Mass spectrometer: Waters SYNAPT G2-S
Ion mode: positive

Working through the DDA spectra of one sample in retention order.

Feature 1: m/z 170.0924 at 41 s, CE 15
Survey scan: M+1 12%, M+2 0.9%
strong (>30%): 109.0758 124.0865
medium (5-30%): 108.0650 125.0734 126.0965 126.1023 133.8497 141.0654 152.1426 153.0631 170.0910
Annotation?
Likely formula C7H11N3O2 ([M+H]+, ion C7H12N3O2+). Class: Carboxylic acids and derivatives. Estimated probability 0.95.
Candidates for C7H11N3O2 [M+H]+, with the chance of each: 1-Methyl-L-histidine, Cn1cnc(CC(N)C(=O)O)c1 (0.24); 3-methylhistidine, Cn1cncc1CC(N)C(=O)O (0.11); something else (0.65)

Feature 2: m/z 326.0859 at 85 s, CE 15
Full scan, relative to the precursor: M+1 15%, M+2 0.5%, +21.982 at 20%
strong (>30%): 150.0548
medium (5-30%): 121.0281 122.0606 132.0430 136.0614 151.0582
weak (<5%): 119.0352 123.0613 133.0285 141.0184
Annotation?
Likely formula C14H15NO8 ([M+H]+, ion C14H16NO8+). Class: Organooxygen compounds. Estimated probability 0.92.

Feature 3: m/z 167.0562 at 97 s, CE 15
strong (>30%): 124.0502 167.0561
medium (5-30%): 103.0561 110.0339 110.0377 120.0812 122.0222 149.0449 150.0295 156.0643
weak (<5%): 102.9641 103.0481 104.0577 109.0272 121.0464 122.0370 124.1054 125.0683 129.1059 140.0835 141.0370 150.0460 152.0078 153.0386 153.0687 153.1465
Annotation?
Likely formula C6H6N4O2 ([M+H]+, ion C6H7N4O2+). Estimated probability 0.96.
Candidates for C6H6N4O2 [M+H]+, with the chance of each: 7-methylxanthine, Cn1cnc2nc(O)nc(O)c21 (0.47); 3-Methylxanthine, Cn1c(=O)[nH]c(=O)c2[nH]cnc21 (0.07); 9-Methylxanthine, Cn1cnc2c(=O)[nH]c(=O)[nH]c21 (0.04); something else (0.42)

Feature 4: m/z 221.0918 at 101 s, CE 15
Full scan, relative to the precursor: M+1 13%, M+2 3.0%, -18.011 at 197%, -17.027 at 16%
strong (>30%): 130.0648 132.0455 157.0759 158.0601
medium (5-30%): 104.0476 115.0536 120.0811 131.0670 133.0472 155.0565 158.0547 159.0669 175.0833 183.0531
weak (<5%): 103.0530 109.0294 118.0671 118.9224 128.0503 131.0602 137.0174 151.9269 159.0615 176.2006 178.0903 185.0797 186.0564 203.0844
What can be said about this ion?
Fragment formulas: 157.0759 C10H9N2+, 132.0455 C8H6NO+, 130.0648 C9H8N+. Likely formula C11H12N2O3 ([M+H]+, ion C11H13N2O3+). Class: Indoles and derivatives. Estimated probability 0.95.
Candidates for C11H12N2O3 [M+H]+, with the chance of each: Oxindolylalanine, NC(CC1C(=O)Nc2ccccc21)C(=O)O (0.39); 2-amino-3-(3-hydroxyindol-3-yl)propanoic acid, NC(CC1(O)C=Nc2ccccc21)C(=O)O (0.05); 2-(3-amino-2-oxo-3,4-dihydro-1H-quinolin-4-yl)acetic acid, NC1C(=O)Nc2ccccc2C1CC(=O)O (0.04); NC1CC2(O)C(O)c3ccccc3N2C1=O (in silico) (0.03); something else (0.49)

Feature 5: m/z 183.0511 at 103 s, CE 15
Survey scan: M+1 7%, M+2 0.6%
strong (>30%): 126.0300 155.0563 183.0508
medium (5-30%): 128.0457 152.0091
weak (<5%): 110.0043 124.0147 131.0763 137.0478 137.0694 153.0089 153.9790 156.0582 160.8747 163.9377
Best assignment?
Fragment formulas: 155.0563 C5H7N4O2+, 128.0457 C4H6N3O2+, 126.0300 C4H4N3O2+. Likely formula C6H6N4O3 ([M+H]+, ion C6H7N4O3+). Estimated probability 0.97.
Candidates for C6H6N4O3 [M+H]+, with the chance of each: 1-methyluric acid, Cn1c(=O)[nH]c2[nH]c(=O)[nH]c2c1=O (0.36); 3-methyl-4,9-dihydropurine-2,6,8-trione, CN1C(=O)NC(=O)C2=NC(=O)NC21 (0.28); CN1C(=O)NC(=N)C(=NC=O)C1=O (0.17); 2-methoxy-7,9-dihydro-1H-purine-6,8-dione, COc1nc2[nH]c(=O)[nH]c2c(=O)[nH]1 (0.08); something else (0.11)

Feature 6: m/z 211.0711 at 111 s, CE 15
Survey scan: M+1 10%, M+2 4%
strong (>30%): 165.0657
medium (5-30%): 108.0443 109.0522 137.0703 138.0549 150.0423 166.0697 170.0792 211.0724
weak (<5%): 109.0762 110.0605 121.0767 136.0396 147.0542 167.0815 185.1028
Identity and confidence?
Likely formula C9H10N2O4 ([M+H]+, ion C9H11N2O4+). Class: Carboxylic acids and derivatives. Estimated probability 0.81.
Candidates for C9H10N2O4 [M+H]+, with the chance of each: 2-[(1-methyl-6-oxopyridine-3-carbonyl)amino]acetic acid, Cn1cc(C(=O)NCC(=O)O)ccc1=O (0.12); something else (0.88)

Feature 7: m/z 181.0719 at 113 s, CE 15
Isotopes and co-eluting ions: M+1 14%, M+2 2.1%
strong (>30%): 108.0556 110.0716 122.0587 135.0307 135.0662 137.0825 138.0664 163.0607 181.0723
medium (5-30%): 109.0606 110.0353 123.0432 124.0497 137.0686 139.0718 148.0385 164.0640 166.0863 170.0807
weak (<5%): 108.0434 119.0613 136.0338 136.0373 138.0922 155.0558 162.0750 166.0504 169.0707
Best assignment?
Fragments: 163.0607 C7H7N4O+, 135.0662 C6H7N4+. Likely formula C7H8N4O2 ([M+H]+, ion C7H9N4O2+). Estimated probability 0.98.
Candidates for C7H8N4O2 [M+H]+, with the chance of each: Theobromine, Cn1cnc2c1c(=O)[nH]c(=O)n2C (0.23); something else (0.77)

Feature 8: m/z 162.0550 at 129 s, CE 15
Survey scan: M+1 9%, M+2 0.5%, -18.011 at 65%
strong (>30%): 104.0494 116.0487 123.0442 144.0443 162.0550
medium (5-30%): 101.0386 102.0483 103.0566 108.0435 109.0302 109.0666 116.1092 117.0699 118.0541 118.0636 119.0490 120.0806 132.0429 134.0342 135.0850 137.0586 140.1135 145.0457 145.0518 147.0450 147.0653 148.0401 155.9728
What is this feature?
The ion is C9H8NO2+. Estimated probability 0.98.
Candidates for C9H7NO2 [M+H]+, with the chance of each: Quinoline-4,8-diol, Oc1ccnc2c(O)cccc12 (0.04); 2H-indole-3-carboxylic acid, O=C(O)C1=c2ccccc2=NC1 (0.04); quinoline-2,6-diol, Oc1ccc2nc(O)ccc2c1 (0.03); something else (0.89)

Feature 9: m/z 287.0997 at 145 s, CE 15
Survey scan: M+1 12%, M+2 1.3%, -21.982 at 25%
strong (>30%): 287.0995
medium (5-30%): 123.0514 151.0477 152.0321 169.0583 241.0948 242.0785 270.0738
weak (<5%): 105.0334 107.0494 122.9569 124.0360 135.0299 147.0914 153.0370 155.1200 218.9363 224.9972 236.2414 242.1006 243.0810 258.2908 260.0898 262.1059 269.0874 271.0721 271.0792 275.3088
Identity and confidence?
Fragment formulas: 270.0738 C13H13NNaO4+, 242.0785 C12H13NNaO3+. [M+Na]+ of C13H16N2O4: Phenylacetylglutamine, NC(=O)CCC(NC(=O)Cc1ccccc1)C(=O)O. Class: Carboxylic acids and derivatives. Estimated probability 0.90.
Candidates for C13H16N2O4 [M+Na]+, with the chance of each: Phenylacetylglutamine, NC(=O)CCC(NC(=O)Cc1ccccc1)C(=O)O (0.90); something else (0.10)

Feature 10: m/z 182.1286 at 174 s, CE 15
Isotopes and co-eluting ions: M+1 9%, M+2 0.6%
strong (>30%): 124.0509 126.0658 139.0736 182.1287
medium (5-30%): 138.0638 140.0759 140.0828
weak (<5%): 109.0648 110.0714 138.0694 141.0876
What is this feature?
Main product ions: 140.0828 C6H10N3O+, 126.0658 C5H8N3O+, 124.0509 C5H6N3O+, 109.0648 C7H9O+. Likely formula C9H15N3O ([M+H]+, ion C9H16N3O+). Estimated probability 0.98.

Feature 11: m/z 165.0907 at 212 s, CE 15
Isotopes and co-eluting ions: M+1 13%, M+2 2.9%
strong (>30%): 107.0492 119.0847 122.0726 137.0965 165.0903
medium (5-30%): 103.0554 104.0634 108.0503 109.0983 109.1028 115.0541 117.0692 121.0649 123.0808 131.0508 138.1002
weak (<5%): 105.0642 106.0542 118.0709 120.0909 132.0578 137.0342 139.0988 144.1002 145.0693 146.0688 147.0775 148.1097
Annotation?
Assigned ions: 137.0965 C9H13O+, 119.0847 C9H11+, 107.0492 C7H7O+. The ion is C10H13O2+. Estimated probability 1.00.

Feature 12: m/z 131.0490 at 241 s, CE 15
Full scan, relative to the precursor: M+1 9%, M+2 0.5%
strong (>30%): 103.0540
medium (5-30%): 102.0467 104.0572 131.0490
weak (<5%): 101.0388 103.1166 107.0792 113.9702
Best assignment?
The ion is C9H7O+. Estimated probability 0.99.
Candidates for C9H8O2 [M+H-H2O]+, with the chance of each: Cinnamic acid, O=C(O)C=Cc1ccccc1 (0.20); something else (0.80)

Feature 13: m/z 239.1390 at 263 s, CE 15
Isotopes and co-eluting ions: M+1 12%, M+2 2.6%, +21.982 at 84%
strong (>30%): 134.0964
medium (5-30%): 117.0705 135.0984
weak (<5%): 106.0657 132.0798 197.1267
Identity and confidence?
Likely formula C12H18N2O3 ([M+H]+, ion C12H19N2O3+). Class: Carboxylic acids and derivatives. Estimated probability 0.95.
Candidates for C12H18N2O3 [M+H]+, with the chance of each: CC(=O)NC(CCCCn1cccc1)C(=O)O (in silico) (0.21); something else (0.79)

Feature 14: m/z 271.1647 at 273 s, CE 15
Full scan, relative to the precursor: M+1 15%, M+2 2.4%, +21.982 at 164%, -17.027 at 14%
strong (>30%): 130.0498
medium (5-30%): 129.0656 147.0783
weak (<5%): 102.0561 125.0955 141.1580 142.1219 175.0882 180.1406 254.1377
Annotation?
Likely formula C13H22N2O4 ([M+H]+, ion C13H23N2O4+). Class: Carboxylic acids and derivatives. Estimated probability 0.90.

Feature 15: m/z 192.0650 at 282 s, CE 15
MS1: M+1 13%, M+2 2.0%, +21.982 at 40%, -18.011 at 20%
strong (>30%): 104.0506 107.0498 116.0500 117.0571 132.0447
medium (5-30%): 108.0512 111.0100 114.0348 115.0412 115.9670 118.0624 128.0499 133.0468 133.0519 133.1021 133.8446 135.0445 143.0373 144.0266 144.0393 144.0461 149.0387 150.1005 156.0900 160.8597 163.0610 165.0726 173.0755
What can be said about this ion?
Likely formula C10H9NO3 ([M+H]+, ion C10H10NO3+). Estimated probability 0.93.
Candidates for C10H9NO3 [M+H]+, with the chance of each: 1-Methoxyindole-3-carboxylic acid, COn1cc(C(=O)O)c2ccccc21 (0.26); methyl 1-hydroxyindole-3-carboxylate, COC(=O)c1cn(O)c2ccccc12 (0.09); methyl 1-oxido-1H-indol-1-ium-6-carboxylate, COC(=O)c1ccc2c(c1)[NH+]([O-])C=C2 (0.04); methyl 2-hydroxyindole-2-carboxylate, COC(=O)C1(O)C=c2ccccc2=N1 (0.03); something else (0.58)

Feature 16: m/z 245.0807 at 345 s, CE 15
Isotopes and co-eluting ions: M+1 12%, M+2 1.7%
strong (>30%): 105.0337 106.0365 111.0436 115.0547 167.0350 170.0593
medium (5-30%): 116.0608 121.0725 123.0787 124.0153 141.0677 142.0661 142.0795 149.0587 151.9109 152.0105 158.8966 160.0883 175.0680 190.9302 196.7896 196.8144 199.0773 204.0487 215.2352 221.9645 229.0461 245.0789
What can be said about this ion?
Peaks explained: 167.0350 C8H7O4+, 115.0547 C9H7+, 105.0337 C7H5O+. The ion is C14H13O4+. Estimated probability 0.97.

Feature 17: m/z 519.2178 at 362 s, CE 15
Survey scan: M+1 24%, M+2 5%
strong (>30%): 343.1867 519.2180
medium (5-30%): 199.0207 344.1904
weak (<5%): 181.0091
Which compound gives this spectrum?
Likely formula C25H36O10 ([M+Na]+, ion C25H36NaO10+). Estimated probability 0.93.

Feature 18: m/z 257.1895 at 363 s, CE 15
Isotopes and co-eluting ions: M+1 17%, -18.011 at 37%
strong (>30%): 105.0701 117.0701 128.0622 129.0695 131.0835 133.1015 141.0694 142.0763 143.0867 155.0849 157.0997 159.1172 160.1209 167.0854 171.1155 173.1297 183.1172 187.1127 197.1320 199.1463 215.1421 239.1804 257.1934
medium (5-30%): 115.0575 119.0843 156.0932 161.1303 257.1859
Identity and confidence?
Fragment formulas: 239.1804 C18H23+, 197.1320 C15H17+, 183.1172 C14H15+, 159.1172 C12H15+, 155.0849 C12H11+, 143.0867 C11H11+. The ion is C18H25O+. Estimated probability 1.00.

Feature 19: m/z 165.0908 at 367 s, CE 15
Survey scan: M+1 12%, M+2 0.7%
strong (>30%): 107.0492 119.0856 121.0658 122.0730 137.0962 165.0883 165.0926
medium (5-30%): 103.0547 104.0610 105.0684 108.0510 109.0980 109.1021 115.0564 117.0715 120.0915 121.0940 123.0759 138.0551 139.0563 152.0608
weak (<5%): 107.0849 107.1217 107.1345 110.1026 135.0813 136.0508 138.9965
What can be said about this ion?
The ion is C10H13O2+. Estimated probability 1.00.

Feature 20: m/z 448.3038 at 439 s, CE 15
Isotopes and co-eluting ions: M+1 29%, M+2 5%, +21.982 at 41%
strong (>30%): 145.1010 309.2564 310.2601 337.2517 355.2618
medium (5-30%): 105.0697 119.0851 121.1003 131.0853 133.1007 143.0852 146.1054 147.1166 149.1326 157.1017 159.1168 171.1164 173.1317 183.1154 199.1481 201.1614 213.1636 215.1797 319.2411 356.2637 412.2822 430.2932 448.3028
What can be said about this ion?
Likely formula C26H41NO5 ([M+H]+, ion C26H42NO5+). Class: Steroids and steroid derivatives. Estimated probability 0.94.
Candidates for C26H41NO5 [M+H]+, with the chance of each: CC(CCC(=O)NCC(=O)O)C1CCC2C3CCC4CC(O)CCC4(C)C3CC(=O)C12C (in silico) (0.12); something else (0.88)

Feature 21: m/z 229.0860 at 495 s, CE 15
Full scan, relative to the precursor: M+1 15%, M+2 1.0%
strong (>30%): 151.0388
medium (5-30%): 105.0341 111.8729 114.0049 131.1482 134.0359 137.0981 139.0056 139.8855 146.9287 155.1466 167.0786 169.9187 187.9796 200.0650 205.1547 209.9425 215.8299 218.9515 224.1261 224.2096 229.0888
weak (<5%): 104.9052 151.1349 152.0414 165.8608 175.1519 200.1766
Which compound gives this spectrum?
Fragments: 151.0388 C8H7O3+, 105.0341 C7H5O+. The ion is C14H13O3+. Estimated probability 0.97.
Candidates for C14H12O3 [M+H]+, with the chance of each: oxybenzone, COc1ccc(C(=O)c2ccccc2)c(O)c1 (0.24); (2-hydroxy-5-methoxyphenyl)-phenylmethanone, COc1ccc(O)c(C(=O)c2ccccc2)c1 (0.03); something else (0.73)

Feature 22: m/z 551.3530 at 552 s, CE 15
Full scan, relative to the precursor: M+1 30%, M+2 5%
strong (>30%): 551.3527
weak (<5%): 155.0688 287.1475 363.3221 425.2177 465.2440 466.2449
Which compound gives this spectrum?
Likely formula C29H52O8 ([M+Na]+, ion C29H52NaO8+). Class: Benzene and substituted derivatives. Estimated probability 0.94.
Candidates for C29H52O8 [M+Na]+, with the chance of each: CCCCCCC(C)(C)c1ccc(OCCOCCOCCOCCOCCOCCOCCO)cc1 (0.30); CCC(C)(C)CC(C)(C)c1ccc(OCCOCCOCCOCCOCCOCCOCCO)cc1 (in silico) (0.06); something else (0.64)

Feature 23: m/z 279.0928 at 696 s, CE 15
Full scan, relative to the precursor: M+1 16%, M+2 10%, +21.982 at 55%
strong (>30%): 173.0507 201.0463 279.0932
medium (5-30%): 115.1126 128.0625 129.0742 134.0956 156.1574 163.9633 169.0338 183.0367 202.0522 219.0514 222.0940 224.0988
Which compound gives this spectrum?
[M+H]+ of C18H15OP: Triphenylphosphine oxide, O=P(c1ccccc1)(c1ccccc1)c1ccccc1. Class: Benzene and substituted derivatives. Estimated probability 1.00.
Candidates for C18H15OP [M+H]+, with the chance of each: Triphenylphosphine oxide, O=P(c1ccccc1)(c1ccccc1)c1ccccc1 (1.00); something else (0.00)
